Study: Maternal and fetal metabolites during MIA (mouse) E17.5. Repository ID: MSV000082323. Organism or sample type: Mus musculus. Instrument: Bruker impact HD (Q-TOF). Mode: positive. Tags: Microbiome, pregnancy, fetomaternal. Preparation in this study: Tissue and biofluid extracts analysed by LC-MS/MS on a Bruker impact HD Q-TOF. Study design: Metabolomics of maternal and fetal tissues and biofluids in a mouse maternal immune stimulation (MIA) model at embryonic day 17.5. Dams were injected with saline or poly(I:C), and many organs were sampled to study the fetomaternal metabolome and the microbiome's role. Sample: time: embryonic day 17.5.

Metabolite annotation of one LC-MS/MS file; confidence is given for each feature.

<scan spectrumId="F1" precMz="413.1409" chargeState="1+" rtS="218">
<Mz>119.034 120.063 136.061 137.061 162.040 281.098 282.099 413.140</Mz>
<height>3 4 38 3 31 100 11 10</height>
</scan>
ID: [M+H]+ of N6-Threonylcarbamoyladenosine (C15H20N6O8); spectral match. CC(O)C(NC(=O)Nc1ncnc2c1ncn2C1OC(CO)C(O)C1O)C(=O)O A positional isomer or stereoisomer could give the same spectrum.

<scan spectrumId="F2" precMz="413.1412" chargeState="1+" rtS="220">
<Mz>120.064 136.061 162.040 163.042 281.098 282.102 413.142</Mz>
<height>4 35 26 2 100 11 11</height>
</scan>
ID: Level 2: N6-Threonylcarbamoyladenosine | C15H20N6O8 | [M+H]+ | C(=O)(O)C(NC(=O)Nc1ncnc2c1ncn2C1OC(CO)C(O)C1O)C(C)O

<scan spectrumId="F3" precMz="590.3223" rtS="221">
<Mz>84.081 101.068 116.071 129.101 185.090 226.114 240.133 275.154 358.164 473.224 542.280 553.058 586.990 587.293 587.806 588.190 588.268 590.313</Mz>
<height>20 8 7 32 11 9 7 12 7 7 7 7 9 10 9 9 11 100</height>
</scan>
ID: No confident match or formula.

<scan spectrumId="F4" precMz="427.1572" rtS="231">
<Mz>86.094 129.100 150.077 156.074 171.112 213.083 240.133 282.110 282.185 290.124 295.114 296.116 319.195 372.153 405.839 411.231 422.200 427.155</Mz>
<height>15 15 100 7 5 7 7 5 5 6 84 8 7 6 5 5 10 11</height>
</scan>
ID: Unassigned.

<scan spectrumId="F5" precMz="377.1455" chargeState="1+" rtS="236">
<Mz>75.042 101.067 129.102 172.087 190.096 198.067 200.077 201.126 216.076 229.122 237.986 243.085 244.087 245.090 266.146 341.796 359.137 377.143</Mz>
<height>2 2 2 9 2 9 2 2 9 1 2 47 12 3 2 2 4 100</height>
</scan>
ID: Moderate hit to Riboflavin, Cc1cc2nc3c(=O)[nH]c(=O)nc-3n(CC(O)C(O)C(O)CO)c2cc1C; C17H20N4O6 as [M+H]+. The formula is firmer than the structure.

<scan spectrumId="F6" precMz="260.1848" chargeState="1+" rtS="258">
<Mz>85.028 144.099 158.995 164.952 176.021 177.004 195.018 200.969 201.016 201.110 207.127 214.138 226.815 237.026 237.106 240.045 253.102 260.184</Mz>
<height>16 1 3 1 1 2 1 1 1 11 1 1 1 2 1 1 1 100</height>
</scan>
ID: Ion formula C13H26NO4+; adduct and structure open. (p = 0.99)

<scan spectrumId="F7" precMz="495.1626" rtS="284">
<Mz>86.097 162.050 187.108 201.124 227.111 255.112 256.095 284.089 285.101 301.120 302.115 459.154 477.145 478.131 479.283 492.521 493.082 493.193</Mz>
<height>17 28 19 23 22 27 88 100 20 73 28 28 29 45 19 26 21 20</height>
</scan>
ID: No confident match or formula.

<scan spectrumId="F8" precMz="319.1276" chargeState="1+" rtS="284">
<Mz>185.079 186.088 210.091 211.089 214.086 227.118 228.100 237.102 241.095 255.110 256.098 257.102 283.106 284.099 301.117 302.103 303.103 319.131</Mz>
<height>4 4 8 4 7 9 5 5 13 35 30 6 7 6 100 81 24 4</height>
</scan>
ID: Ion formula C16H19N2O5+; adduct and structure open. (p = 0.99).
Structure candidates for C16H18N2O5 [M+H]+, most likely first: C=CC1=C(C)C(=O)NC1(O)C=C1NC(=O)C(CCC(=O)O)=C1C, p=18%; C=CC1=C(C)C(O)(C=C2NC(=O)C(CCC(=O)O)=C2C)NC1=O, p=7%; C=CC1=C(C)C(=O)NC1=CC1(O)NC(=O)C(CCC(=O)O)=C1C, p=6%; C=CC1=C(C)C(=CC2(O)NC(=O)C(CCC(=O)O)=C2C)NC1=O, p=4%; not listed, p=65%

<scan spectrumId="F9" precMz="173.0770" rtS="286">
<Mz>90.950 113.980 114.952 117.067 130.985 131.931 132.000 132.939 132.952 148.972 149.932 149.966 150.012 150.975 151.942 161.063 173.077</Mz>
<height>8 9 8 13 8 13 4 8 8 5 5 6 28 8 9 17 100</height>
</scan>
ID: No confident match or formula.

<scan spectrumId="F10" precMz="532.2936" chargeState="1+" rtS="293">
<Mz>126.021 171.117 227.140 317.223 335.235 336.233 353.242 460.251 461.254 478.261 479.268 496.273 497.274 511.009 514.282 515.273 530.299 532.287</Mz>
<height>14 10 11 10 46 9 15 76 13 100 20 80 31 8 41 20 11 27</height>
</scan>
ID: Likely formula C26H45NO8S ([M+H]+, ion C26H46NO8S+). (p = 0.95)

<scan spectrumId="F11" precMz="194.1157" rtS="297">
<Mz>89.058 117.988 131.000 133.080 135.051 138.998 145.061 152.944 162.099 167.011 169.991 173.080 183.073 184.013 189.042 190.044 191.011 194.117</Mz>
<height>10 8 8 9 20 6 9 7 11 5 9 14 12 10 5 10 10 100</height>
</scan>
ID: Unknown.

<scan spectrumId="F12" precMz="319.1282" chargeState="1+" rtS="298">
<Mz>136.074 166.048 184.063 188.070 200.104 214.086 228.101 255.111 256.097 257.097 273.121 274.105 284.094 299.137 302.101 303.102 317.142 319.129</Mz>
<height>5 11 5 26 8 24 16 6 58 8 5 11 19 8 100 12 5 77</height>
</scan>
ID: Ion formula C16H19N2O5+; adduct and structure open. (p = 0.98)

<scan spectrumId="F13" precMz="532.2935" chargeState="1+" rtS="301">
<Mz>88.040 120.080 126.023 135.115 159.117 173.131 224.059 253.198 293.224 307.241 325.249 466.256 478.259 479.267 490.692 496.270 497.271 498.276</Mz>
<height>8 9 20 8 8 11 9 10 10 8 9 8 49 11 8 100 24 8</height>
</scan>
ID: Ion formula C26H46NO8S+; adduct and structure open. (p = 0.93).
Structure candidates for C26H45NO8S [M+H]+, most likely first: CC(CC(O)C(=O)NCCS(=O)(=O)O)C1CC(O)C2C3C(O)CC4CC(O)CCC4(C)C3CCC12C, p=7%; CCC12CCC(O)CC1C(O)C(O)C1C3CCC(C(C)CCC(=O)NCCS(=O)(=O)O)C3C(O)CC12, p=5%; CC(CCC(=O)NCCS(=O)(=O)O)C1CCC2C3C(O)CC4C(O)C(O)CCC4(C)C3CC(O)C12C, p=3%; not listed, p=85%

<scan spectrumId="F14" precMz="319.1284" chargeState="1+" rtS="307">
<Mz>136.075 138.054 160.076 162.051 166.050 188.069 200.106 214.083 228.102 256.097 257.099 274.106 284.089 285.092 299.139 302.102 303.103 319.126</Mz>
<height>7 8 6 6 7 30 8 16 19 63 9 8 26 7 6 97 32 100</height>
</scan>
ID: Ion formula C16H19N2O5+; adduct and structure open. (p = 0.98)

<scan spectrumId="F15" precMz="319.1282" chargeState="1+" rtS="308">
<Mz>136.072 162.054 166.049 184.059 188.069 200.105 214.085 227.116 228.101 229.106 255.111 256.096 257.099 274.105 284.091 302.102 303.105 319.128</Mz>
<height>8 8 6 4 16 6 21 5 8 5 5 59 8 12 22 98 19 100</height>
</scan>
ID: Ion formula C16H19N2O5+; adduct and structure open. (p = 0.98)

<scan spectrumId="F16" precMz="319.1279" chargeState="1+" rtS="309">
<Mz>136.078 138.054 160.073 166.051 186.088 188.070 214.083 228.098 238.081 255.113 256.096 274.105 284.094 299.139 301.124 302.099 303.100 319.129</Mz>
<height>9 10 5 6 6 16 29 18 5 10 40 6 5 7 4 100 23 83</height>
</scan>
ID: Ion formula C16H19N2O5+; adduct and structure open. (p = 0.98)

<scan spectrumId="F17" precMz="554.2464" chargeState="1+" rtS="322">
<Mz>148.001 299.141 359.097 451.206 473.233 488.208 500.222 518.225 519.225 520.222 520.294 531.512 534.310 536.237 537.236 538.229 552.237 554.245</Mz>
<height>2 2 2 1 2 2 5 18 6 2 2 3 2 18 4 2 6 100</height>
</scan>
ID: Formula C28H30F3N7O2 ([M+H]+), rings plus double bonds: 16. No structure assigned.

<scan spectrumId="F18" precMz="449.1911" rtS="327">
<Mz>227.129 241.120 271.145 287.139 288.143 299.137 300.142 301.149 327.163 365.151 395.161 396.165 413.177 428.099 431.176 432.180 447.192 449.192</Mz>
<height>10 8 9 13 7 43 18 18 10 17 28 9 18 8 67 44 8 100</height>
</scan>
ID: Unknown.

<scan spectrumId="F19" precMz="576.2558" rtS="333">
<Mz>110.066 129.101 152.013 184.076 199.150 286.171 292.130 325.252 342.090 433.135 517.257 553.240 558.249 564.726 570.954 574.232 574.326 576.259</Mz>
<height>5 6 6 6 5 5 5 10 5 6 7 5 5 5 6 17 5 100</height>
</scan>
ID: Unassigned.

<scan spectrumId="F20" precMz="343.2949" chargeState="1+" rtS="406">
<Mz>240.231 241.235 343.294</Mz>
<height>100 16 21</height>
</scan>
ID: Ion formula C19H39N2O3+; adduct and structure open. Likely class: Carboxylic acids and derivatives. (p = 1.00)

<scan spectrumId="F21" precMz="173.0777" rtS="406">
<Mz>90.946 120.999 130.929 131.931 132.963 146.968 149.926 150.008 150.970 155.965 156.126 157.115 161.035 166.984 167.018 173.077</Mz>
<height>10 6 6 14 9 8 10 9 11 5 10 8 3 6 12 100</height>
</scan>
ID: Unassigned.

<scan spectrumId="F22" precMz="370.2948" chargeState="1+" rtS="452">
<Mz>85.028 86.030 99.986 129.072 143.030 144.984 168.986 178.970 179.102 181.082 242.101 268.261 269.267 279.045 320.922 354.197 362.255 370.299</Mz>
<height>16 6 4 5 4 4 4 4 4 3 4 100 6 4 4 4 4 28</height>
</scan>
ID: Ion formula C21H40NO4+; adduct and structure open. (p = 0.91)

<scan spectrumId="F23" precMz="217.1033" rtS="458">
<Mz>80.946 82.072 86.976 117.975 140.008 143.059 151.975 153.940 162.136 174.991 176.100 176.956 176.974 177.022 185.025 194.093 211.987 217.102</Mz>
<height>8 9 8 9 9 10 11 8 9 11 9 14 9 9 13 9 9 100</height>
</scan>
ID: Unassigned.

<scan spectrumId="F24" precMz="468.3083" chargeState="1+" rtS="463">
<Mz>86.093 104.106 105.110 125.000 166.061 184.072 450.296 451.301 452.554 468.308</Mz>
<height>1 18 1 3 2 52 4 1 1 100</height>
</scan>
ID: LPC 14:0, C22H46NO7P, [M+H]+; lysophosphatidylcholine by its class-specific fragments.

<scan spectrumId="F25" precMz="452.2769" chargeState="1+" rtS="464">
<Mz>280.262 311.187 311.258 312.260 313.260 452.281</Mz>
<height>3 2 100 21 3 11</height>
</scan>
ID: Level 3: LPE 16:1 | C21H42NO7P | [M+H]+. Double-bond position and branching are not determined.

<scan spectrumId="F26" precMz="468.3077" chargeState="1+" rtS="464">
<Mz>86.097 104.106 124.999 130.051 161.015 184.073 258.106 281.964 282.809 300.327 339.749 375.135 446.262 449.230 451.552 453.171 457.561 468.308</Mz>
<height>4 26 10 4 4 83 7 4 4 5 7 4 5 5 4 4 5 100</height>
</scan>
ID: LPC 14:0, C22H46NO7P, [M+H]+; lysophosphatidylcholine by its class-specific fragments.

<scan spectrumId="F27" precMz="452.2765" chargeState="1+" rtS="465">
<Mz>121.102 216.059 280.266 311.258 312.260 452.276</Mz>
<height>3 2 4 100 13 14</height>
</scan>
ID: Level 3: LPE 16:1 | C21H42NO7P | [M+H]+.

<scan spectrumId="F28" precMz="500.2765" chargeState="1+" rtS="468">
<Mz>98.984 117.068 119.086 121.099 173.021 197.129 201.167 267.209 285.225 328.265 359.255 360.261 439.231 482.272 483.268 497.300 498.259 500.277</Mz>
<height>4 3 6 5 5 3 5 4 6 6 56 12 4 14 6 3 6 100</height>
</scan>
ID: LPE 20:5, C25H42NO7P, [M+H]+; lysophosphatidylethanolamine by its class-specific fragments.

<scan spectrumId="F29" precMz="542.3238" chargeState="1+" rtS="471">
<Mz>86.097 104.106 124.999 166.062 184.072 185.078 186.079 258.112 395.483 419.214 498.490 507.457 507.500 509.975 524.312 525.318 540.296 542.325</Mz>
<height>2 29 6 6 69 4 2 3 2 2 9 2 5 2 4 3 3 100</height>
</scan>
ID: Fragments are those of a lysophosphatidylcholine. Mass fits LPC 20:5, C28H48NO7P, as [M+H]+. The chain is known only by its carbons and double bonds.
